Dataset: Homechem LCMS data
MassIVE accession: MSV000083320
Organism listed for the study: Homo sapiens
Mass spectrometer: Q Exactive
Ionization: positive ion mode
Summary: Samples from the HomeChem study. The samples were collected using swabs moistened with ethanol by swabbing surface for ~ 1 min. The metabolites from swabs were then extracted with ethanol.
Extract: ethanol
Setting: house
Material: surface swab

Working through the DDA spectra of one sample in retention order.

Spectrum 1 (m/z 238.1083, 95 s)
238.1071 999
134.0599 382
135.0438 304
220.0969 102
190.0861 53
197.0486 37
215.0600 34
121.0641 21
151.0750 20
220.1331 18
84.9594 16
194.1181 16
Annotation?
Unassigned.

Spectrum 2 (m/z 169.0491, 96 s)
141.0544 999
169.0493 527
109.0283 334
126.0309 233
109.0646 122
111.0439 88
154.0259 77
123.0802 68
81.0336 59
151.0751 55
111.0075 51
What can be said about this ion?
The ion is C8H9O4+. (p = 1.00).
Assigned peaks: m/z 81.0336 C5H5O+ (C3H4O3 lost); m/z 109.0283 C6H5O2+ (C2H4O2 lost); m/z 111.0075 C5H3O3+ (C3H6O lost); m/z 111.0439 C6H7O2+ (C2H2O2 lost); m/z 126.0309 C6H6O3+•; m/z 141.0544 C7H9O3+ (CO lost); m/z 169.0493 C8H9O4+ (precursor)

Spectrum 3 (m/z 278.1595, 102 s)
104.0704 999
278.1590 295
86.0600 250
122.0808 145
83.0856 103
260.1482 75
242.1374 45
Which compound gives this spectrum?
C12H24NO6+; most likely C12H23NO6 as [M+H]+. No structure assigned. (p = 0.99).
Assigned peaks: m/z 83.0856 C6H11+; m/z 86.0600 C4H8NO+; m/z 104.0704 C4H10NO2+; m/z 122.0808 C4H12NO3+; m/z 242.1374 C12H20NO4+ (2 H2O lost); m/z 260.1482 C12H22NO5+ (H2O lost); m/z 278.1590 C12H24NO6+ (precursor)

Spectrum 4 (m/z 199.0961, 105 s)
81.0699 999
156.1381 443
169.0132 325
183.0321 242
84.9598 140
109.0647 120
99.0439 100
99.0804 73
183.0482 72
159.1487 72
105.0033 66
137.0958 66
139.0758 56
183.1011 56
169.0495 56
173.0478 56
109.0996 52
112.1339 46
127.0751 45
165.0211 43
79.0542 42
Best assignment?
The ion is C10H15O4+. (p = 0.97).
Assigned peaks: m/z 79.0542 C6H7+; m/z 81.0699 C6H9+; m/z 99.0439 C5H7O2+; m/z 99.0804 C6H11O+; m/z 109.0647 C7H9O+ (C3H6O3 lost); m/z 127.0751 C7H11O2+ (C3H4O2 lost); m/z 137.0958 C9H13O+ (CH2O3 lost); m/z 139.0758 C8H11O2+ (C2H4O2 lost); m/z 169.0495 C8H9O4+ (C2H6 lost)

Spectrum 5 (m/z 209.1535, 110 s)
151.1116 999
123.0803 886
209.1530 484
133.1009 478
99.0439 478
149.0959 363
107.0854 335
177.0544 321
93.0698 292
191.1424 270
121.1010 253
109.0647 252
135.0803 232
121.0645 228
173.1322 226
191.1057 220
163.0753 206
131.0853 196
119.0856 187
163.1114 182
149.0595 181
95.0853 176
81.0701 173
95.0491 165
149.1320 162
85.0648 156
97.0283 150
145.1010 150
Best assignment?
The ion is C13H21O2+. (p = 1.00).
Assigned peaks: m/z 81.0701 C6H9+; m/z 85.0648 C5H9O+; m/z 93.0698 C7H9+; m/z 95.0491 C6H7O+; m/z 95.0853 C7H11+; m/z 97.0283 C5H5O2+; m/z 99.0439 C5H7O2+; m/z 107.0854 C8H11+; m/z 109.0647 C7H9O+; m/z 119.0856 C9H11+ (C4H10O2 lost); m/z 121.0645 C8H9O+ (C5H12O lost); m/z 121.1010 C9H13+ (C4H8O2 lost); m/z 123.0803 C8H11O+ (C5H10O lost); m/z 131.0853 C10H11+ (C3H10O2 lost); m/z 133.1009 C10H13+ (C3H8O2 lost); m/z 135.0803 C9H11O+ (C4H10O lost); m/z 145.1010 C11H13+ (C2H8O2 lost); m/z 149.0959 C10H13O+ (C3H8O lost); m/z 149.1320 C11H17+ (C2H4O2 lost); m/z 151.1116 C10H15O+ (C3H6O lost); m/z 163.1114 C11H15O+ (C2H6O lost); m/z 173.1322 C13H17+ (2 H2O lost); m/z 191.1424 C13H19O+ (H2O lost); m/z 209.1530 C13H21O2+ (precursor)

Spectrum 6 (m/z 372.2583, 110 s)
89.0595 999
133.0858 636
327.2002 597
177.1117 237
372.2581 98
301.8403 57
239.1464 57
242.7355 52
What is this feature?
C16H38NO8+; most likely C16H34O8 as [M+NH4]+. No structure assigned. Likely class: Organooxygen compounds. (p = 0.94).
Assigned peaks: m/z 89.0595 C4H9O2+; m/z 133.0858 C6H13O3+; m/z 177.1117 C8H17O4+; m/z 327.2002 C14H31O8+ (C2H7N lost); m/z 372.2581 C16H38NO8+ (precursor)
Possible structures for C16H34O8 [M+NH4]+ (probability): CCOCCOCCOCCOCCOCCOCCOCCO (0.20); not listed (0.80)

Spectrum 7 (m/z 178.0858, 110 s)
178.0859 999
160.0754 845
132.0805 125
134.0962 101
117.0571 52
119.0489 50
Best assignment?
C10H12NO2+; most likely C10H11NO2 as [M+H]+. No structure assigned. (p = 0.90).
Assigned peaks: m/z 119.0489 C8H7O+ (C2H5NO lost); m/z 132.0805 C9H10N+ (CH2O2 lost); m/z 134.0962 C9H12N+ (CO2 lost); m/z 160.0754 C10H10NO+ (H2O lost); m/z 178.0859 C10H12NO2+ (precursor)
Possible structures for C10H11NO2 [M+H]+ (probability): CN1CC23CC1C=CC2=CC(=O)O3 (0.07); 3-(methylaminomethyl)-3H-2-benzofuran-1-one, CNCC1OC(=O)c2ccccc21 (0.06); not listed (0.87)

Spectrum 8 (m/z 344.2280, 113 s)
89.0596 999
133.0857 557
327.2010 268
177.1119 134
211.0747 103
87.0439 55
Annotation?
Best structure, with high confidence: heptaethylene glycol, OCCOCCOCCOCCOCCOCCOCCO (C14H30O8, [M+NH4]+). Likely class: Organooxygen compounds. (p = 0.95).
Assigned peaks: m/z 87.0439 C4H7O2+; m/z 89.0596 C4H9O2+ (piece *CCOCCO); m/z 133.0857 C6H13O3+ (piece *CCOCCOCCO); m/z 177.1119 C8H17O4+ (piece *CCOCCOCCOCCO); m/z 327.2010 C14H31O8+ (NH3 lost)
Possible structures for C14H30O8 [M+NH4]+ (probability): heptaethylene glycol, OCCOCCOCCOCCOCCOCCOCCO (0.95); not listed (0.05)

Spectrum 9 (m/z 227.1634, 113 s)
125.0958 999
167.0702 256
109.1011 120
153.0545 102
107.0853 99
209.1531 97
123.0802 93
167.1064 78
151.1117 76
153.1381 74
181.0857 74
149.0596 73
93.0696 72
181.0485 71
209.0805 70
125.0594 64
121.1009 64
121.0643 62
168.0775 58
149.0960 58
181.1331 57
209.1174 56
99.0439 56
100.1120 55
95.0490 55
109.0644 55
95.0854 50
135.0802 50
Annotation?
C13H23O3+; most likely C13H22O3 as [M+H]+. No structure assigned. (p = 0.95).
Assigned peaks: m/z 93.0696 C7H9+; m/z 95.0490 C6H7O+; m/z 95.0854 C7H11+; m/z 99.0439 C5H7O2+; m/z 107.0853 C8H11+; m/z 109.0644 C7H9O+; m/z 109.1011 C8H13+; m/z 121.0643 C8H9O+; m/z 121.1009 C9H13+; m/z 123.0802 C8H11O+; m/z 125.0594 C7H9O2+; m/z 125.0958 C8H13O+; m/z 149.0960 C10H13O+ (C3H10O2 lost); m/z 151.1117 C10H15O+ (C3H8O2 lost); m/z 167.1064 C10H15O2+ (C3H8O lost); m/z 209.1531 C13H21O2+ (H2O lost)

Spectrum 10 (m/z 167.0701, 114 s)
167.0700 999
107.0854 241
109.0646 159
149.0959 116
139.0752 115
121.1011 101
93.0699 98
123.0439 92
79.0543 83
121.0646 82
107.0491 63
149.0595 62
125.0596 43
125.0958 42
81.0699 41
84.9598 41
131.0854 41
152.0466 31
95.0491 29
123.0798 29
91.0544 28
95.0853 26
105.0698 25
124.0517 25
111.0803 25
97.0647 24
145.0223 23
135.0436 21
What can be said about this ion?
The ion is C9H11O3+. (p = 1.00) May be an in-source fragment of 9.
Assigned peaks: m/z 79.0543 C6H7+ (C3H4O3 lost); m/z 81.0699 C6H9+ (C3H2O3 lost); m/z 91.0544 C7H7+ (C2H4O3 lost); m/z 93.0699 C7H9+ (C2H2O3 lost); m/z 95.0491 C6H7O+ (C3H4O2 lost); m/z 95.0853 C7H11+ (C2O3 lost); m/z 97.0647 C6H9O+ (C3H2O2 lost); m/z 105.0698 C8H9+ (CH2O3 lost); m/z 107.0491 C7H7O+ (C2H4O2 lost); m/z 109.0646 C7H9O+ (C2H2O2 lost); m/z 111.0803 C7H11O+ (C2O2 lost); m/z 121.0646 C8H9O+ (CH2O2 lost); m/z 123.0439 C7H7O2+ (C2H4O lost); m/z 123.0798 C8H11O+ (CO2 lost); m/z 124.0517 C7H8O2+•; m/z 125.0596 C7H9O2+ (C2H2O lost); m/z 135.0436 C8H7O2+ (CH4O lost); m/z 139.0752 C8H11O2+ (CO lost); m/z 149.0595 C9H9O2+ (H2O lost); m/z 152.0466 C8H8O3+•; m/z 167.0700 C9H11O3+ (precursor)

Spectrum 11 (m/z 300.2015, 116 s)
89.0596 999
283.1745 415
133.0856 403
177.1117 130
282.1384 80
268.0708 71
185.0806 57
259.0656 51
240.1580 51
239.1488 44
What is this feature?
Best structure, with high confidence: Hexaethylene glycol, OCCOCCOCCOCCOCCOCCO (C12H26O7, [M+NH4]+). Likely class: Organooxygen compounds. (p = 0.93).
Assigned peaks: m/z 89.0596 C4H9O2+ (piece *CCOCCO); m/z 133.0856 C6H13O3+ (piece *CCOCCOCCO); m/z 239.1488 C10H23O6+ (piece *OCCOCCOCCOCCOCCO); m/z 283.1745 C12H27O7+ (NH3 lost)
Possible structures for C12H26O7 [M+NH4]+ (probability): Hexaethylene glycol, OCCOCCOCCOCCOCCOCCO (0.93); not listed (0.07)

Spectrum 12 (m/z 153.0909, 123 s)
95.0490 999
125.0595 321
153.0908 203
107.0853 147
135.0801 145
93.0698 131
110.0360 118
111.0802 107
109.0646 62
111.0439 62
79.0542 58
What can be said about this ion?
The ion is C9H13O2+. (p = 1.00).
Assigned peaks: m/z 79.0542 C6H7+ (C3H6O2 lost); m/z 93.0698 C7H9+ (C2H4O2 lost); m/z 95.0490 C6H7O+ (C3H6O lost); m/z 107.0853 C8H11+ (CH2O2 lost); m/z 109.0646 C7H9O+ (C2H4O lost); m/z 110.0360 C6H6O2+•; m/z 111.0439 C6H7O2+ (C3H6 lost); m/z 111.0802 C7H11O+ (C2H2O lost); m/z 125.0595 C7H9O2+ (C2H4 lost); m/z 135.0801 C9H11O+ (H2O lost); m/z 153.0908 C9H13O2+ (precursor)
Possible structures for C9H12O2 [M+H]+ (probability): 4-(5-methyl-2-furanyl)-2-butanone, CC(=O)CCc1ccc(C)o1 (0.09); 4-(2'-furyl-5'-methyl)-butan-2-one, CC(=O)CCCc1ccco1 (0.06); not listed (0.85)

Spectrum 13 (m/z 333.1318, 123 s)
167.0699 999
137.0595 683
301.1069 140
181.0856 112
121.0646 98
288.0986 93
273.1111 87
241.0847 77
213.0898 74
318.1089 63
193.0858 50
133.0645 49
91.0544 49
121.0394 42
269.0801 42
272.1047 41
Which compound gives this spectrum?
The ion is C18H21O6+. (p = 1.00).
Assigned peaks: m/z 91.0544 C7H7+; m/z 121.0646 C8H9O+; m/z 133.0645 C9H9O+; m/z 137.0595 C8H9O2+; m/z 167.0699 C9H11O3+; m/z 181.0856 C10H13O3+; m/z 193.0858 C11H13O3+; m/z 213.0898 C14H13O2+; m/z 241.0847 C15H13O3+ (C3H8O3 lost); m/z 269.0801 C16H13O4+ (C2H8O2 lost); m/z 273.1111 C16H17O4+ (C2H4O2 lost); m/z 301.1069 C17H17O5+ (CH4O lost)

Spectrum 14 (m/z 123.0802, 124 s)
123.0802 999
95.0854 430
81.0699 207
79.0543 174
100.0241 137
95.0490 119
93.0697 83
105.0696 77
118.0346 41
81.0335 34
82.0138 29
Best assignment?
The ion is C8H11O+. (p = 1.00).
Assigned peaks: m/z 79.0543 C6H7+ (C2H4O lost); m/z 81.0335 C5H5O+ (C3H6 lost); m/z 81.0699 C6H9+ (C2H2O lost); m/z 93.0697 C7H9+ (CH2O lost); m/z 95.0490 C6H7O+ (C2H4 lost); m/z 95.0854 C7H11+ (CO lost); m/z 105.0696 C8H9+ (H2O lost); m/z 123.0802 C8H11O+ (precursor)

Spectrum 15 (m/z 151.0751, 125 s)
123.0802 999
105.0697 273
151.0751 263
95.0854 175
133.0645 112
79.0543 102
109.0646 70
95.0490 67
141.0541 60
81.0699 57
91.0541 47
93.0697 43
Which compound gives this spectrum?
The ion is C9H11O2+. May be an in-source fragment. (p = 1.00).
Assigned peaks: m/z 79.0543 C6H7+ (C3H4O2 lost); m/z 81.0699 C6H9+ (C3H2O2 lost); m/z 91.0541 C7H7+ (C2H4O2 lost); m/z 93.0697 C7H9+ (C2H2O2 lost); m/z 95.0490 C6H7O+ (C3H4O lost); m/z 95.0854 C7H11+ (C2O2 lost); m/z 105.0697 C8H9+ (CH2O2 lost); m/z 109.0646 C7H9O+ (C2H2O lost); m/z 123.0802 C8H11O+ (CO lost); m/z 133.0645 C9H9O+ (H2O lost); m/z 151.0751 C9H11O2+ (precursor)

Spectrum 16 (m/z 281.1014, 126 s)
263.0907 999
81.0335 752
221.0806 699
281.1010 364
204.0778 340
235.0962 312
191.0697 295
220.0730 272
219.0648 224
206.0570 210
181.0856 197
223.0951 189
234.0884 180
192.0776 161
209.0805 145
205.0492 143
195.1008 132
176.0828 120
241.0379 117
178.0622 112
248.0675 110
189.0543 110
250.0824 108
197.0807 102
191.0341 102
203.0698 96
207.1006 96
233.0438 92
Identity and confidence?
The ion is C14H17O6+. (p = 0.99).
Assigned peaks: m/z 81.0335 C5H5O+; m/z 176.0828 C11H12O2+•; m/z 178.0622 C10H10O3+•; m/z 181.0856 C10H13O3+; m/z 189.0543 C11H9O3+ (C3H8O3 lost); m/z 191.0341 C10H7O4+ (C4H10O2 lost); m/z 191.0697 C11H11O3+ (C3H6O3 lost); m/z 192.0776 C11H12O3+•; m/z 195.1008 C11H15O3+ (C3H2O3 lost); m/z 197.0807 C10H13O4+ (C4H4O2 lost); m/z 203.0698 C12H11O3+ (C2H6O3 lost); m/z 204.0778 C12H12O3+•; m/z 205.0492 C11H9O4+ (C3H8O2 lost); m/z 206.0570 C11H10O4+•; m/z 207.1006 C12H15O3+ (C2H2O3 lost); m/z 209.0805 C11H13O4+ (C3H4O2 lost); m/z 219.0648 C12H11O4+ (C2H6O2 lost); m/z 220.0730 C12H12O4+•; m/z 221.0806 C12H13O4+ (C2H4O2 lost); m/z 233.0438 C12H9O5+ (C2H8O lost); m/z 234.0884 C13H14O4+•; m/z 235.0962 C13H15O4+ (CH2O2 lost); m/z 248.0675 C13H12O5+•; m/z 250.0824 C13H14O5+•; m/z 263.0907 C14H15O5+ (H2O lost); m/z 281.1010 C14H17O6+ (precursor)

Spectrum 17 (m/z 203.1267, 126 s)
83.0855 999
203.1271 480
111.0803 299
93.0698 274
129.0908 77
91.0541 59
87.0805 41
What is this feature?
The ion is C10H19O4+. (p = 0.99).
Assigned peaks: m/z 83.0855 C6H11+; m/z 87.0805 C5H11O+; m/z 91.0541 C7H7+; m/z 93.0698 C7H9+; m/z 111.0803 C7H11O+ (C3H8O3 lost); m/z 129.0908 C7H13O2+ (C3H6O2 lost); m/z 203.1271 C10H19O4+ (precursor)

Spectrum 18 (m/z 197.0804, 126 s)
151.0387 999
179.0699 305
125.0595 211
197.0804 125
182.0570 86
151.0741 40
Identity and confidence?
The ion is C10H13O4+. (p = 1.00).
Assigned peaks: m/z 125.0595 C7H9O2+ (C3H4O2 lost); m/z 151.0387 C8H7O3+ (C2H6O lost); m/z 179.0699 C10H11O3+ (H2O lost); m/z 197.0804 C10H13O4+ (precursor)

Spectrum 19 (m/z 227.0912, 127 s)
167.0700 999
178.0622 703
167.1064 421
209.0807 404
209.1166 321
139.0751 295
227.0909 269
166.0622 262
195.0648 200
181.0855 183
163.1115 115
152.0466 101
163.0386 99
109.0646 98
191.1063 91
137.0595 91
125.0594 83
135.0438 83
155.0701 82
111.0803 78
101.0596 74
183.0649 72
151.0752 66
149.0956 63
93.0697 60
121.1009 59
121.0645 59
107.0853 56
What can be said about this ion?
The ion is C11H15O5+. (p = 1.00).
Assigned peaks: m/z 93.0697 C7H9+; m/z 101.0596 C5H9O2+; m/z 107.0853 C8H11+; m/z 109.0646 C7H9O+; m/z 111.0803 C7H11O+; m/z 121.0645 C8H9O+; m/z 121.1009 C9H13+; m/z 125.0594 C7H9O2+; m/z 135.0438 C8H7O2+ (C3H8O3 lost); m/z 137.0595 C8H9O2+ (C3H6O3 lost); m/z 139.0751 C8H11O2+ (C3H4O3 lost); m/z 149.0956 C10H13O+ (CH2O4 lost); m/z 151.0752 C9H11O2+ (C2H4O3 lost); m/z 152.0466 C8H8O3+•; m/z 155.0701 C8H11O3+ (C3H4O2 lost); m/z 163.0386 C9H7O3+ (C2H8O2 lost); m/z 166.0622 C9H10O3+•; m/z 167.0700 C9H11O3+ (C2H4O2 lost); m/z 178.0622 C10H10O3+•; m/z 181.0855 C10H13O3+ (CH2O2 lost); m/z 183.0649 C9H11O4+ (C2H4O lost); m/z 195.0648 C10H11O4+ (CH4O lost); m/z 209.0807 C11H13O4+ (H2O lost); m/z 227.0909 C11H15O5+ (precursor)

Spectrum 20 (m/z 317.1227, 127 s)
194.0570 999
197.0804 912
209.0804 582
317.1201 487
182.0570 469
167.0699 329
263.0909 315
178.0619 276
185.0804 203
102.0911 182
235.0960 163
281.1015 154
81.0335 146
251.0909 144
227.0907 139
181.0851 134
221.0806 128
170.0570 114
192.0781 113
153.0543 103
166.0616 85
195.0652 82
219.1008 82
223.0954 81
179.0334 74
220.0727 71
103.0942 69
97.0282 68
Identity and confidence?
C14H21O8+; most likely C14H20O8 as [M+H]+. No structure assigned. (p = 0.97).
Assigned peaks: m/z 81.0335 C5H5O+; m/z 97.0282 C5H5O2+; m/z 153.0543 C8H9O3+; m/z 167.0699 C9H11O3+; m/z 170.0570 C8H10O4+•; m/z 178.0619 C10H10O3+•; m/z 181.0851 C10H13O3+; m/z 182.0570 C9H10O4+•; m/z 185.0804 C9H13O4+; m/z 192.0781 C11H12O3+•; m/z 194.0570 C10H10O4+•; m/z 195.0652 C10H11O4+; m/z 197.0804 C10H13O4+; m/z 209.0804 C11H13O4+; m/z 219.1008 C13H15O3+ (CH6O5 lost); m/z 221.0806 C12H13O4+ (C2H8O4 lost); m/z 223.0954 C12H15O4+ (C2H6O4 lost); m/z 227.0907 C11H15O5+ (C3H6O3 lost); m/z 235.0960 C13H15O4+ (CH6O4 lost); m/z 251.0909 C13H15O5+ (CH6O3 lost); m/z 263.0909 C14H15O5+ (3 H2O lost); m/z 281.1015 C14H17O6+ (2 H2O lost); m/z 317.1201 C14H21O8+ (precursor)

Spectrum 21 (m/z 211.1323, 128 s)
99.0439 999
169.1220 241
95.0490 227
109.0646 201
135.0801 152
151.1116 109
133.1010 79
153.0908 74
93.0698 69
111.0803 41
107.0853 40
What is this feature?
The ion is C12H19O3+. (p = 1.00).
Assigned peaks: m/z 93.0698 C7H9+; m/z 95.0490 C6H7O+; m/z 99.0439 C5H7O2+; m/z 107.0853 C8H11+; m/z 109.0646 C7H9O+; m/z 111.0803 C7H11O+; m/z 133.1010 C10H13+ (C2H6O3 lost); m/z 135.0801 C9H11O+ (C3H8O2 lost); m/z 151.1116 C10H15O+ (C2H4O2 lost); m/z 153.0908 C9H13O2+ (C3H6O lost); m/z 169.1220 C10H17O2+ (C2H2O lost)

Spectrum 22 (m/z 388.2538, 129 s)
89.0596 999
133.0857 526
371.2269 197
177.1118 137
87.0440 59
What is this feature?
Best structure, with high confidence: Octaethylene glycol, OCCOCCOCCOCCOCCOCCOCCOCCO (C16H34O9, [M+NH4]+). Likely class: Organooxygen compounds. (p = 0.91).
Assigned peaks: m/z 87.0440 C4H7O2+; m/z 89.0596 C4H9O2+ (piece *CCOCCO); m/z 133.0857 C6H13O3+ (piece *CCOCCOCCO); m/z 177.1118 C8H17O4+ (piece *CCOCCOCCOCCO); m/z 371.2269 C16H35O9+ (NH3 lost)
Possible structures for C16H34O9 [M+NH4]+ (probability): Octaethylene glycol, OCCOCCOCCOCCOCCOCCOCCOCCO (0.91); not listed (0.09)
